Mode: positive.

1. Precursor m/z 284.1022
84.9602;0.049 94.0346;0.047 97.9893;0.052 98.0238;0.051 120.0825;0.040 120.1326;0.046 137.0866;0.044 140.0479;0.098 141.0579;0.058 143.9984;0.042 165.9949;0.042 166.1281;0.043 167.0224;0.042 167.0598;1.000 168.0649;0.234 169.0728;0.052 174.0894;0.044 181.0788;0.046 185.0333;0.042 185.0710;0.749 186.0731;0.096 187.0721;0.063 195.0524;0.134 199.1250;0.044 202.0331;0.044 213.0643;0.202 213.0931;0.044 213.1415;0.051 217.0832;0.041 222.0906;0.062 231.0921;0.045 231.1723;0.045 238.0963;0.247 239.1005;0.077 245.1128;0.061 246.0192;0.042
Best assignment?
Ion C15H14N3O3+, likely [M+H]+ of C15H13N3O3; structure open. Likely class: Indoles and derivatives. Estimated probability 0.95. Elutes at 300 s.
Ranked candidates for C15H13N3O3 [M+H]+: 2-(9H-pyrido[3,4-b]indole-3-carbonylamino)propanoic acid, CC(NC(=O)c1cc2c(cn1)[nH]c1ccccc12)C(=O)O, p=0.51; CC(NC(=O)c1nccc2c1[nH]c1ccccc12)C(=O)O (in silico), p=0.08; something else, p=0.41

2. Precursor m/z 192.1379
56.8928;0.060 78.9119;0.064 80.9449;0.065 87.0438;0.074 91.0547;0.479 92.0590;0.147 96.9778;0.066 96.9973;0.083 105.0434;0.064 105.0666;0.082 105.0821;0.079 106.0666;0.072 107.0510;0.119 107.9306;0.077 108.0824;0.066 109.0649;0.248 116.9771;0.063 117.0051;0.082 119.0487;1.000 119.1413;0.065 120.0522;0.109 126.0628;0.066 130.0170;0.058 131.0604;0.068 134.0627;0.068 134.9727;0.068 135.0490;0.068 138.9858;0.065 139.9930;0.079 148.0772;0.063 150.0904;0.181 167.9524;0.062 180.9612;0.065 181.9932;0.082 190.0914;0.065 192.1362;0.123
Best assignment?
Ion C12H18NO+, likely [M+H]+ of C12H17NO; structure open. Likely class: Benzene and substituted derivatives. Estimated probability 0.90. Elutes at 322 s.
Ranked candidates for C12H17NO [M+H]+: DEET, CCN(CC)C(=O)c1cccc(C)c1, p=0.25; something else, p=0.75

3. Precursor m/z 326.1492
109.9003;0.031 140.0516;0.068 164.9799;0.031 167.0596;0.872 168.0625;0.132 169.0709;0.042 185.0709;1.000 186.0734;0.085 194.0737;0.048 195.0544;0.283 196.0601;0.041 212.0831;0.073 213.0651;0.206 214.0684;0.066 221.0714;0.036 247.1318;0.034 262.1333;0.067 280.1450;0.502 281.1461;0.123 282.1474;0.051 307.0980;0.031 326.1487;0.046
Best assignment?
Ion C18H20N3O3+, likely [M+H]+ of C18H19N3O3; structure open. Estimated probability 0.96. Elutes at 364 s.
Ranked candidates for C18H19N3O3 [M+H]+: CC(C)CC(NC(=O)c1cc2c(cn1)[nH]c1ccccc12)C(=O)O, p=0.51; CCC(C)C(NC(=O)c1cc2c(cn1)[nH]c1ccccc12)C(=O)O, p=0.07; something else, p=0.42

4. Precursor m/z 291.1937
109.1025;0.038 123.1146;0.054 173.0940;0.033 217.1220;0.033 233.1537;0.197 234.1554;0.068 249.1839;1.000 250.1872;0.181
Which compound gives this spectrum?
Composition C18H27O3+; not identified further. Estimated probability 1.00. Elutes at 387 s.
Ranked candidates: COC(=O)CC(O)c1cc(C(C)(C)C)c(O)c(C(C)(C)C)c1 as [M+H-H2O]+, p=0.08; 1-(3,5-ditert-butyl-4-hydroxyphenyl)butane-1,3-dione, CC(=O)CC(=O)c1cc(C(C)(C)C)c(O)c(C(C)(C)C)c1 as [M+H]+, p=0.05; something else, p=0.87

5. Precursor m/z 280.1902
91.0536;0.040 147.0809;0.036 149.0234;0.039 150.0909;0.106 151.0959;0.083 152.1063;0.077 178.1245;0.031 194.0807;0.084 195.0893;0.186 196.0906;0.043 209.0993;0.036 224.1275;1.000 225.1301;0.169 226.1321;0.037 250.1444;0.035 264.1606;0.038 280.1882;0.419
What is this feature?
Ion C16H26NO3+, likely [M+H]+ of C16H25NO3; structure open. Estimated probability 0.92. Elutes at 397 s.

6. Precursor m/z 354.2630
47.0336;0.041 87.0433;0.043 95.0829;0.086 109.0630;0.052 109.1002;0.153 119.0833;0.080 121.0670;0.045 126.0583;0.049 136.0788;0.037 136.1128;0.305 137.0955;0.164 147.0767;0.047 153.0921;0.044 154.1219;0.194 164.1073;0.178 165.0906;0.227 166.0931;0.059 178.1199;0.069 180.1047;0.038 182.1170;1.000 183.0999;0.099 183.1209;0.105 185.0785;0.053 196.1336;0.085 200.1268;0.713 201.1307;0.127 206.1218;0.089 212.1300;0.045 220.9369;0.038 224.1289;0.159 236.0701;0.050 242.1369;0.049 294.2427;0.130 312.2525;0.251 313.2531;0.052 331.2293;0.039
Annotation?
Composition C20H36NO4+; not identified further. Estimated probability 1.00. Elutes at 405 s.

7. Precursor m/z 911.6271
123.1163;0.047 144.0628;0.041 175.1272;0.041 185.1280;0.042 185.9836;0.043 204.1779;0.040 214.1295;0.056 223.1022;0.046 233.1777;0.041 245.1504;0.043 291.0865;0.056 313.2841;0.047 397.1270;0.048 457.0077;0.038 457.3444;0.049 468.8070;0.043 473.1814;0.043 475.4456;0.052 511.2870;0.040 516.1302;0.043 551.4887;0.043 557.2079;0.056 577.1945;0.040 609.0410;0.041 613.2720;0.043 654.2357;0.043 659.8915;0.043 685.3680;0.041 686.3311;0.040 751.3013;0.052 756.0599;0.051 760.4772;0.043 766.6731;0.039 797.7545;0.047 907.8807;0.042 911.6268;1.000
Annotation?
No confident match or formula. Elutes at 422 s.

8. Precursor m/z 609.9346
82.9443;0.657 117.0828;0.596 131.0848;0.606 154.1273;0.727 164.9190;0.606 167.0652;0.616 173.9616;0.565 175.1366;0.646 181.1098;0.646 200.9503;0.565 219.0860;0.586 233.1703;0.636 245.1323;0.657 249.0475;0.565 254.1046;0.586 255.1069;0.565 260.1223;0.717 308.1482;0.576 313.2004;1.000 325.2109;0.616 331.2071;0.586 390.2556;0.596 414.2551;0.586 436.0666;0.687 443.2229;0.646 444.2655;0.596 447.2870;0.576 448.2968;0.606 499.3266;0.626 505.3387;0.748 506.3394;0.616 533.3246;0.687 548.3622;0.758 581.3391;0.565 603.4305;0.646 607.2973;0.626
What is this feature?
Unassigned. Elutes at 504 s.

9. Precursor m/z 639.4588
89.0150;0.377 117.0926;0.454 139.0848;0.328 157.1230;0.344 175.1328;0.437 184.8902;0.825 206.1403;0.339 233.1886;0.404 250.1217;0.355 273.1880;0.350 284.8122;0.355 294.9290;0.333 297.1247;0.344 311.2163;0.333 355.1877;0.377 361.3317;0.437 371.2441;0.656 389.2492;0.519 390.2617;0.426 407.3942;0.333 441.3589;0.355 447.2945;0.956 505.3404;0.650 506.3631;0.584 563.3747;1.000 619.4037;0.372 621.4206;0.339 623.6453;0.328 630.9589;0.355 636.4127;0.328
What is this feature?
No confident match or formula. Elutes at 517 s.

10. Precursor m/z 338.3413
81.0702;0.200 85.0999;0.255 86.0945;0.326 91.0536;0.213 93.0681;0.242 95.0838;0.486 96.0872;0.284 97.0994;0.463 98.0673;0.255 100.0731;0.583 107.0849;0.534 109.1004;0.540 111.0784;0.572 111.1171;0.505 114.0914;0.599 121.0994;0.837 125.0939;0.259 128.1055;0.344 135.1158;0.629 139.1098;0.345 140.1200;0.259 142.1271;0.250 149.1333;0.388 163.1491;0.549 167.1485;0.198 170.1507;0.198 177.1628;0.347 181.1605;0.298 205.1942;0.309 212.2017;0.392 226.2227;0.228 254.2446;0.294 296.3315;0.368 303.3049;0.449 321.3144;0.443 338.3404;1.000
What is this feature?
C22H43NO, [M+H]+: FA 22:1 amide or an isomer (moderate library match). Double-bond position and branching are not determined. Belongs to fatty acid amide. Elutes at 575 s.

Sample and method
Source given for the study: environmental samples
Acquired on: maXis
Preparation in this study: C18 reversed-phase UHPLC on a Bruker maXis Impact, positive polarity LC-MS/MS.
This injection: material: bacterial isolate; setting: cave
Project: Cave Bacteria Metabolic Profiling
